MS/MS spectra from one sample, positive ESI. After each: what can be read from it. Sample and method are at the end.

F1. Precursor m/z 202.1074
60.045:174[C2H6NO+ loss of C7H10O3] 72.045:210[C3H6NO+ loss of C6H10O3] 75.045:121[C3H7O2+ loss of C6H9NO2] 83.050:231[C5H7O+ loss of C4H9NO3] 84.045:216[C4H6NO+ loss of C5H10O3] 86.061:254[C4H8NO+ loss of C5H8O3] 97.065:84[C6H9O+ loss of C3H7NO3] 98.060:999[C5H8NO+ loss of C4H8O3] 100.076:90[C5H10NO+ loss of C4H6O3] 101.060:124[C5H9O2+ loss of C4H7NO2] 110.060:444[C6H8NO+ loss of C3H8O3] 111.044:186[C6H7O2+ loss of C3H9NO2] 114.055:206[C5H8NO2+ loss of C4H8O2] 128.071:384[C6H10NO2+ loss of C3H6O2] 140.071:612[C7H10NO2+ loss of C2H6O2] 142.086:266[C7H12NO2+ loss of C2H4O2] 143.070:105[C7H11O3+ loss of C2H5NO] 152.071:82[C8H10NO2+ loss of CH6O2] 160.097:94[C7H14NO3+ loss of C2H2O] 170.081:79[C8H12NO3+ loss of CH4O] 184.097:71[C9H14NO3+ loss of H2O] 202.107:322[C9H16NO4+ precursor]
Result: Composition C9H16NO4+; not identified further. (p = 1.00). Elutes at 115 s.

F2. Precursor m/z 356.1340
57.071:101[C4H9+] 74.097:999[C4H12N+] 159.080:45[C11H11O+ loss of C5H11NO7] 161.097:50[C11H13O+ loss of C5H9NO7] 185.096:45[C13H13O+ loss of C3H9NO7] 203.107:45[C13H15O2+ loss of C3H7NO6] 218.833:172 231.101:45 246.112:53[C14H16NO3+ loss of C2H6O5] 250.106:50 260.093:42[C14H14NO4+ loss of C2H8O4] 278.101:48 292.120:104 293.100:42 303.087:43[C16H15O6+ loss of 2 H2O + NH3] 310.127:71 320.116:49 321.096:46 338.122:102 338.163:42 339.104:52 356.136:113[C16H22NO8+ precursor]
Result: Composition C16H22NO8+; not identified further. (p = 0.98). Elutes at 167 s.

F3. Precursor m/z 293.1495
74.097:246[C4H12N+] 110.060:57[C6H8NO+ loss of C9H13NO3] 128.071:41[C6H10NO2+ loss of C9H11NO2] 131.086:49[C10H11+ loss of C5H10N2O4] 146.081:38[C6H12NO3+ loss of C9H9NO] 156.066:47[C7H10NO3+ loss of C8H11NO] 159.080:73[C11H11O+ loss of C4H10N2O3] 173.096:50[C12H13O+ loss of C3H8N2O3] 175.075:39 176.107:59[C11H14NO+ loss of C4H7NO3] 187.075:41 188.091:63 201.091:62[C13H13O2+ loss of C2H8N2O2] 206.118:128[C12H16NO2+ loss of C3H5NO2] 229.086:42[C14H13O3+ loss of CH8N2O] 247.106:106 247.142:110 261.124:49[C14H17N2O3+ loss of CH4O] 265.118:37 275.103:134 275.139:315[C15H19N2O3+ loss of H2O] 293.151:999[C15H21N2O4+ precursor]
Result: Composition C15H21N2O4+; not identified further. (p = 0.94). Elutes at 127 s.
Ranked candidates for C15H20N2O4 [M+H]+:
  Epiderstatin, CC1CC(C)C(O)=NC1=CC(=O)CC1CC(=O)N=C(O)C1: 28%
  other: 72%

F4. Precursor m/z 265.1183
105.070:62[C8H9+ loss of C5H8N2O4] 145.102:57[C11H13+ loss of C2H4N2O4] 149.060:44[C9H9O2+ loss of C4H8N2O2] 159.081:47[C11H11O+ loss of C2H6N2O3] 173.059:51[C11H9O2+ loss of C2H8N2O2] 173.097:54[C12H13O+ loss of CH4N2O3] 176.108:72[C11H14NO+ loss of C2H3NO3] 192.103:50[C11H14NO2+ loss of C2H3NO2] 201.103:60[C12H13N2O+ loss of CH2O2 + H2O] 202.086:61[C12H12NO2+ loss of CH5NO2] 219.113:106[C12H15N2O2+ loss of CH2O2] 219.151:44 220.097:45[C12H14NO3+ loss of CH3NO] 221.128:63[C12H17N2O2+ loss of CO2] 229.097:530[C13H13N2O2+ loss of 2 H2O] 233.092:60[C12H13N2O3+ loss of CH4O] 233.129:117 247.076:52 247.108:727[C13H15N2O3+ loss of H2O] 247.143:153 248.090:48 265.119:999[C13H17N2O4+ precursor]
Result: Composition C13H17N2O4+; not identified further. (p = 0.99). Elutes at 117 s.

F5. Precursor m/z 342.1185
57.070:94[C4H9+] 74.097:999[C4H12N+] 126.054:95 140.071:79[C7H10NO2+] 175.076:71[C11H11O2+ loss of C4H9NO6] 218.081:90[C12H12NO3+ loss of C3H8O5] 220.057:187 232.098:164[C13H14NO3+ loss of C2H6O5] 234.113:79[C13H16NO3+ loss of C2H4O5] 236.092:102[C12H14NO4+ loss of C3H6O4] 246.076:74 250.106:95 260.093:104[C14H14NO4+ loss of CH6O4] 261.075:80 264.087:132[C13H14NO5+ loss of C2H6O3] 278.102:221[C14H16NO5+ loss of CH2O2 + H2O] 282.097:79[C13H16NO6+ loss of C2H4O2] 296.112:128 306.098:205[C15H16NO6+ loss of 2 H2O] 307.082:71[C15H15O7+ loss of H2O + NH3] 324.107:246 342.118:97[C15H20NO8+ precursor]
Result: C15H20NO8+; most likely C15H19NO8 as [M+H]+. No structure assigned. (p = 0.86). Elutes at 125 s.

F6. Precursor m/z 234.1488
58.066:38[C3H8N+ loss of C11H12O2] 59.050:31[C3H7O+ loss of C11H13NO] 71.050:32[C4H7O+ loss of C10H13NO] 73.066:20[C4H9O+ loss of C10H11NO] 87.045:111[C4H7O2+ loss of C10H13N] 96.044:24[C5H6NO+ loss of C9H14O] 100.076:55[C5H10NO+ loss of C9H10O] 110.060:113[C6H8NO+ loss of C8H12O] 113.964:30 124.076:29[C7H10NO+ loss of C7H10O] 125.060:83[C7H9O2+ loss of C7H11N] 129.070:42[C10H9+ loss of C4H11NO2] 142.086:158[C7H12NO2+ loss of C7H8] 144.065:46 152.070:119[C8H10NO2+ loss of C6H10] 184.097:45 188.107:26[C12H14NO+ loss of C2H6O] 206.118:21[C12H16NO2+ loss of C2H4] 216.102:39 216.139:29[C14H18NO+ loss of H2O] 219.750:50 234.149:999[C14H20NO2+ precursor]
Result: Composition C14H20NO2+; not identified further. (p = 0.94). Elutes at 107 s.

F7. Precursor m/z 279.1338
105.070:36[C8H9+ loss of C6H10N2O4] 124.076:98[C7H10NO+ loss of C7H9NO3] 131.085:34[C10H11+ loss of C4H8N2O4] 145.065:33[C10H9O+ loss of C4H10N2O3] 147.080:40[C10H11O+ loss of C4H8N2O3] 159.080:32[C11H11O+ loss of C3H8N2O3] 161.096:33[C11H13O+ loss of C3H6N2O3] 175.124:35[C11H15N2+ loss of C3H4O4] 187.075:36 219.112:31 219.213:40 219.239:55 229.097:146[C13H13N2O2+ loss of CH6O2] 233.128:57 234.112:50[C13H16NO3+ loss of CH3NO] 235.144:49[C13H19N2O2+ loss of CO2] 243.113:34[C14H15N2O2+ loss of 2 H2O] 247.108:85[C13H15N2O3+ loss of CH4O] 261.086:59 261.123:412[C14H17N2O3+ loss of H2O] 261.159:48 279.134:999[C14H19N2O4+ precursor]
Result: Composition C14H19N2O4+; not identified further. (p = 0.95). Elutes at 114 s.

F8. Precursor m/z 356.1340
57.071:63[C4H9+] 74.097:999[C4H12N+] 121.064:42[C8H9O+] 124.076:44[C7H10NO+] 161.096:49[C11H13O+ loss of C5H9NO7] 163.076:60[C10H11O2+ loss of C6H11NO6] 185.096:40 218.083:45[C12H12NO3+ loss of C4H10O5] 219.196:123 229.086:52[C14H13O3+ loss of C2H9NO5] 232.095:52 264.087:49[C13H14NO5+ loss of C3H8O3] 274.108:64[C15H16NO4+ loss of CH6O4] 278.101:42 292.084:68 292.119:79[C15H18NO5+ loss of CH2O2 + H2O] 303.122:42 320.076:53 320.114:79[C16H18NO6+ loss of 2 H2O] 338.122:119 339.106:48 356.137:131[C16H22NO8+ precursor]
Result: Composition C16H22NO8+; not identified further. (p = 0.98). Elutes at 145 s.

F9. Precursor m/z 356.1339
57.071:81[C4H9+] 74.097:999[C4H12N+] 110.060:74[C6H8NO+] 168.066:61[C8H10NO3+ loss of C8H12O5] 176.071:76[C10H10NO2+ loss of C6H12O6] 178.086:53[C10H12NO2+ loss of C6H10O6] 220.097:89[C12H14NO3+ loss of C4H8O5] 248.091:56 250.070:59 264.087:66[C13H14NO5+ loss of C3H8O3] 266.102:56[C13H16NO5+ loss of C3H6O3] 274.108:62[C15H16NO4+ loss of CH6O4] 275.092:59[C15H15O5+ loss of CH7NO3] 278.070:57 292.083:117[C14H14NO6+ loss of C2H8O2] 292.118:78 310.091:64 320.077:70 320.115:78[C16H18NO6+ loss of 2 H2O] 338.083:101 338.123:157 356.132:170[C16H22NO8+ precursor]
Result: Composition C16H22NO8+; not identified further. (p = 0.94). Elutes at 118 s.

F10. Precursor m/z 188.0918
68.050:45[C4H6N+ loss of C4H8O4] 82.029:58[C4H4NO+ loss of C4H10O3] 84.045:27 86.061:287[C4H8NO+ loss of C4H6O3] 96.045:221[C5H6NO+ loss of C3H8O3] 98.060:32 114.055:452[C5H8NO2+ loss of C3H6O2] 128.071:999[C6H10NO2+ loss of C2H4O2] 129.055:29 146.081:737[C6H12NO3+ loss of C2H2O] 156.065:294[C7H10NO3+ loss of CH4O] 160.097:23 167.055:21 188.092:87[C8H14NO4+ precursor]
Result: Composition C8H14NO4+; not identified further. (p = 1.00). Elutes at 127 s.

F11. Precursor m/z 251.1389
124.076:56[C7H10NO+ loss of C6H9NO2] 131.085:46[C10H11+ loss of C3H8N2O3] 135.091:52[C8H11N2+ loss of C5H8O3] 140.071:53[C7H10NO2+ loss of C6H9NO] 149.060:50[C9H9O2+ loss of C4H10N2O] 159.080:65[C11H11O+ loss of C2H8N2O2] 162.092:62[C10H12NO+ loss of C3H7NO2] 163.074:69 177.090:46 187.075:48 191.118:44[C11H15N2O+ loss of C2H4O2] 205.100:45 205.133:78 206.081:59[C11H12NO3+ loss of C2H7N] 206.117:80[C12H16NO2+ loss of CH3NO] 215.117:133 219.112:212 219.149:202 233.094:145 233.128:221[C13H17N2O2+ loss of H2O] 234.113:54[C13H16NO3+ loss of NH3] 251.139:999[C13H19N2O3+ precursor]
Result: Composition C13H19N2O3+; not identified further. (p = 0.99). Elutes at 110 s.
Ranked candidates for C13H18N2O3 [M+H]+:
  Cladosin C (major tautomer), CC(C)=C1NC(=O)C(C(=N)C=CCC(C)O)=C1O: 10%
  other: 90%

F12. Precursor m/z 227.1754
55.055:54[C4H7+ loss of C8H16N2O2] 83.086:64[C6H11+ loss of C6H12N2O2] 100.112:999[C6H14N+ loss of C6H9NO2] 209.165:169[C12H21N2O+ loss of H2O] 227.175:184[C12H23N2O2+ precursor]
Result: Composition C12H23N2O2+; not identified further. (p = 1.00). Elutes at 134 s.

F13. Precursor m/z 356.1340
57.070:106[C4H9+] 74.097:999[C4H12N+] 119.086:47[C9H11+] 149.059:42[C9H9O2+] 173.095:44 177.090:48 219.101:51 232.098:44[C13H14NO3+ loss of C3H8O5] 246.076:46[C13H12NO4+ loss of C3H10O4] 247.096:44 252.122:69 264.087:49[C13H14NO5+ loss of C3H8O3] 274.109:43[C15H16NO4+ loss of CH6O4] 275.089:47 278.103:67[C14H16NO5+ loss of C2H6O3] 292.117:111 293.102:49 310.093:53[C14H16NO7+ loss of C2H6O] 310.130:49[C15H20NO6+ loss of CH2O2] 320.114:73[C16H18NO6+ loss of 2 H2O] 338.120:101 339.105:50
Result: Composition C16H22NO8+; not identified further. (p = 0.94). Elutes at 160 s.

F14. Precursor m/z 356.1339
57.070:110[C4H9+] 74.097:999[C4H12N+] 109.065:81[C7H9O+] 128.071:83[C6H10NO2+] 130.159:74 202.088:86[C12H12NO2+ loss of C4H10O6] 218.082:73[C12H12NO3+ loss of C4H10O5] 220.172:206 246.076:80[C13H12NO4+ loss of C3H10O4] 248.093:107[C13H14NO4+ loss of C3H8O4] 250.107:73 264.087:160[C13H14NO5+ loss of C3H8O3] 274.108:92[C15H16NO4+ loss of CH6O4] 292.082:165[C14H14NO6+ loss of C2H8O2] 292.115:107 296.113:77[C14H18NO6+ loss of C2H4O2] 310.091:128 310.131:106 320.076:117 320.112:139 338.086:145 338.123:231
Result: Composition C16H22NO8+; not identified further. (p = 0.94). Elutes at 113 s.

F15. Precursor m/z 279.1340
120.081:37[C8H10N+ loss of C6H9NO4] 124.076:86[C7H10NO+ loss of C7H9NO3] 131.086:42[C10H11+ loss of C4H8N2O4] 145.065:41[C10H9O+ loss of C4H10N2O3] 145.102:58[C11H13+ loss of C3H6N2O4] 159.080:61[C11H11O+ loss of C3H8N2O3] 161.096:41[C11H13O+ loss of C3H6N2O3] 163.076:39[C10H11O2+ loss of C4H8N2O2] 173.096:68[C12H13O+ loss of C2H6N2O3] 187.076:44[C12H11O2+ loss of C2H8N2O2] 187.112:50[C13H15O+ loss of CH4N2O3] 189.091:52[C12H13O2+ loss of C2H6N2O2] 191.070:47[C11H11O3+ loss of C3H8N2O] 205.097:49[C11H13N2O2+ loss of C3H6O2] 215.108:41 233.128:104 234.113:55[C13H16NO3+ loss of CH3NO] 243.112:42 247.144:80 251.138:74 261.123:768[C14H17N2O3+ loss of H2O] 279.135:999[C14H19N2O4+ precursor]
Result: C14H19N2O4+; most likely C14H18N2O4 as [M+H]+. No structure assigned. (p = 0.81). Elutes at 171 s.

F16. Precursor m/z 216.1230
60.045:123[C2H6NO+ loss of C8H12O3] 70.066:132[C4H8N+ loss of C6H10O4] 82.065:123[C5H8N+ loss of C5H10O4] 83.050:86[C5H7O+ loss of C5H11NO3] 84.045:128[C4H6NO+ loss of C6H12O3] 97.065:151[C6H9O+ loss of C4H9NO3] 98.060:511[C5H8NO+ loss of C5H10O3] 99.044:130[C5H7O2+ loss of C5H11NO2] 100.076:123[C5H10NO+ loss of C5H8O3] 110.060:290[C6H8NO+ loss of C4H10O3] 112.076:100[C6H10NO+ loss of C4H8O3] 113.060:999[C6H9O2+ loss of C4H9NO2] 114.092:99[C6H12NO+ loss of C4H6O3] 124.076:562[C7H10NO+ loss of C3H8O3] 125.060:376[C7H9O2+ loss of C3H9NO2] 139.076:276[C8H11O2+ loss of C2H7NO2] 140.071:192[C7H10NO2+ loss of C3H8O2] 142.086:456[C7H12NO2+ loss of C3H6O2] 157.086:123[C8H13O3+ loss of C2H5NO] 166.087:246[C9H12NO2+ loss of CH6O2] 184.097:357[C9H14NO3+ loss of CH4O] 216.122:295[C10H18NO4+ precursor]
Result: Composition C10H18NO4+; not identified further. (p = 1.00). Elutes at 114 s.

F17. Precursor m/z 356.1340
57.071:86[C4H9+] 74.097:999[C4H12N+] 110.060:52[C6H8NO+] 147.080:55[C10H11O+] 163.075:53[C10H11O2+ loss of C6H11NO6] 175.111:60 202.086:57[C12H12NO2+ loss of C4H10O6] 215.069:53 234.111:47 246.079:51 248.126:49 250.106:57 292.084:75 292.117:77 293.108:60 303.326:61 310.130:72[C15H20NO6+ loss of CH2O2] 320.075:54 320.112:80 338.083:76 338.124:104[C16H20NO7+ loss of H2O] 356.135:74[C16H22NO8+ precursor]
Result: Composition C16H22NO8+; not identified further. (p = 0.94). Elutes at 139 s.

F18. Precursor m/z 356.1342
57.071:92[C4H9+] 74.097:999[C4H12N+] 175.075:68[C11H11O2+ loss of C5H11NO6] 177.091:65[C11H13O2+ loss of C5H9NO6] 218.081:64[C12H12NO3+ loss of C4H10O5] 220.197:150 222.113:64[C12H16NO3+ loss of C4H6O5] 236.092:88[C12H14NO4+ loss of C4H8O4] 246.075:66 250.071:89 264.087:93[C13H14NO5+ loss of C3H8O3] 275.092:73[C15H15O5+ loss of CH7NO3] 278.102:87 292.080:109 292.117:90 310.092:90 310.130:85[C15H20NO6+ loss of CH2O2] 320.115:73[C16H18NO6+ loss of 2 H2O] 338.084:90 338.124:62[C16H20NO7+ loss of H2O] 339.112:64 356.131:127[C16H22NO8+ precursor]
Result: Composition C16H22NO8+; not identified further. (p = 0.94). Elutes at 124 s.

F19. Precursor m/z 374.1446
57.071:77[C4H9+] 74.097:999[C4H12N+] 109.065:44[C7H9O+] 111.045:34 119.086:34 159.117:36 163.074:39 173.096:36 189.090:45 201.091:48 203.107:31 207.100:36 247.097:37 265.107:36 275.091:71 293.101:70 297.094:32 303.086:32 311.113:54[C15H19O7+ loss of CH5NO2] 321.095:53 339.107:81 356.110:34
Result: Composition C16H24NO9+; not identified further. This ion alone may not settle the call. (p = 0.93). Elutes at 174 s.

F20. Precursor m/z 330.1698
57.070:58[C4H9+] 74.097:702[C4H12N+] 82.043:43 83.049:49[C5H7O+] 97.064:42 99.044:58[C5H7O2+] 149.061:53[C9H9O2+ loss of C10H15NO2] 177.091:57[C11H13O2+ loss of C8H11NO2] 219.112:241 249.077:50 249.111:94 270.149:84[C17H20NO2+ loss of C2H4O2] 277.073:70 295.117:82 312.160:266[C19H22NO3+ loss of H2O] 330.170:999[C19H24NO4+ precursor]
Result: Composition C19H24NO4+; not identified further. (p = 0.90). Elutes at 175 s.
Ranked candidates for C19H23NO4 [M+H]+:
  Naloxol, C=CCN1CCC23c4c5ccc(O)c4OC2C(O)CCC3(O)C1C5: 12%
  COc1ccc2c3c1OC1C(=O)CC(C)C4(O)C(C2)N(C)CCC314: 5%
  other: 83%

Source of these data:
Source given for the study: environmental samples
Mass spectrometer: Q Exactive
Run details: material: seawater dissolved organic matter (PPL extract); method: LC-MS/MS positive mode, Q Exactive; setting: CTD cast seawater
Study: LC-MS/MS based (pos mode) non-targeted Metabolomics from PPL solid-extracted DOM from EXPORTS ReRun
